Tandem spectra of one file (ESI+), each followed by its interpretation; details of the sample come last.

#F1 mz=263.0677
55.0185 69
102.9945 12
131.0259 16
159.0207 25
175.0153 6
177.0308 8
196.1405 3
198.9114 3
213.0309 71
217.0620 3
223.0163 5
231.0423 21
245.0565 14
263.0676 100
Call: Ion C10H16O6P+; neutral C10H15O6P, RDBE 4; structure open. Retention time: 5 s.
Peak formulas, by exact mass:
  55.0185: C3H3O+
  159.0207: C6H8O3P+
  175.0153: C6H8O4P+ (C4H8O2 lost)
  177.0308: C6H10O4P+ (C4H6O2 lost)
  213.0309: C9H10O4P+ (CH6O2 lost)
  217.0620: C9H14O4P+ (CH2O2 lost)
  231.0423: C9H12O5P+ (CH4O lost)
  263.0676: precursor

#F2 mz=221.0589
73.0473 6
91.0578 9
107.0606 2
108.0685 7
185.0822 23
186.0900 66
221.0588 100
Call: Likely formula C10H9ClN4 ([M+H]+, ion C10H10ClN4+). Estimated probability 0.97. Retention time: 87 s.
Peak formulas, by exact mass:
  108.0685: C6H8N2+•
  185.0822: C10H9N4+ (HCl lost)
  186.0900: C10H10N4+•
  221.0588: precursor
Candidates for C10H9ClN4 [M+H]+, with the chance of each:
  4-N-(6-chloropyridazin-3-yl)benzene-1,4-diamine, Nc1ccc(Nc2ccc(Cl)nn2)cc1 15%
  4-N-(5-chloropyrimidin-2-yl)benzene-1,4-diamine, Nc1ccc(Nc2ncc(Cl)cn2)cc1 4%
  Nc1ccc(Nc2nccc(Cl)n2)cc1 (in silico) 3%
  none of these 78%

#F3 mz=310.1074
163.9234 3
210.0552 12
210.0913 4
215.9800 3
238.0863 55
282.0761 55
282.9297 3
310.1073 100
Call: Best ion formula, uncertain: C18H16NO4+. Estimated probability 0.58. Retention time: 173 s.
Peak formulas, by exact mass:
  210.0552: C13H8NO2+
  210.0913: C14H12NO+
  238.0863: C15H12NO2+ (C3H4O2 lost)
  282.0761: C16H12NO4+ (C2H4 lost)
  310.1073: precursor

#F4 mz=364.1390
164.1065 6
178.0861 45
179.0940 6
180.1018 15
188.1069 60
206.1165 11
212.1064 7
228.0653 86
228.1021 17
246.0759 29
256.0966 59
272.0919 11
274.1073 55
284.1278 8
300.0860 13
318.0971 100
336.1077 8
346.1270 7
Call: Composition C18H22NO7+; not identified further. Estimated probability 0.99. Retention time: 187 s.
Peak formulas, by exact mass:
  164.1065: C10H14NO+
  178.0861: C10H12NO2+
  180.1018: C10H14NO2+
  188.1069: C12H14NO+
  228.0653: C13H10NO3+
  228.1021: C14H14NO2+
  246.0759: C13H12NO4+
  256.0966: C15H14NO3+
  272.0919: C15H14NO4+ (C3H8O3 lost)
  274.1073: C15H16NO4+ (C3H6O3 lost)
  284.1278: C17H18NO3+ (CH4O4 lost)
  318.0971: C16H16NO6+ (C2H6O lost)
  336.1077: C16H18NO7+ (C2H4 lost)

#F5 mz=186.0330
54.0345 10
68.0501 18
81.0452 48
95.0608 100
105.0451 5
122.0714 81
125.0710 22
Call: Composition C6H8N3O2S+; not identified further. Estimated probability 1.00. Retention time: 193 s.
Peak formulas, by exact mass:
  54.0345: C3H4N+
  68.0501: C4H6N+
  81.0452: C4H5N2+
  95.0608: C5H7N2+ (CHNO2S lost)
  105.0451: C6H5N2+ (H3NO2S lost)
  122.0714: C6H8N3+ (O2S lost)

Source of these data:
Acquired on: Q Exactive HF
Preparation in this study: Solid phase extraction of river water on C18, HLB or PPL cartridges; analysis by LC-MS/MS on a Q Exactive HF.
Sample metadata: run type: pooled QC
Title: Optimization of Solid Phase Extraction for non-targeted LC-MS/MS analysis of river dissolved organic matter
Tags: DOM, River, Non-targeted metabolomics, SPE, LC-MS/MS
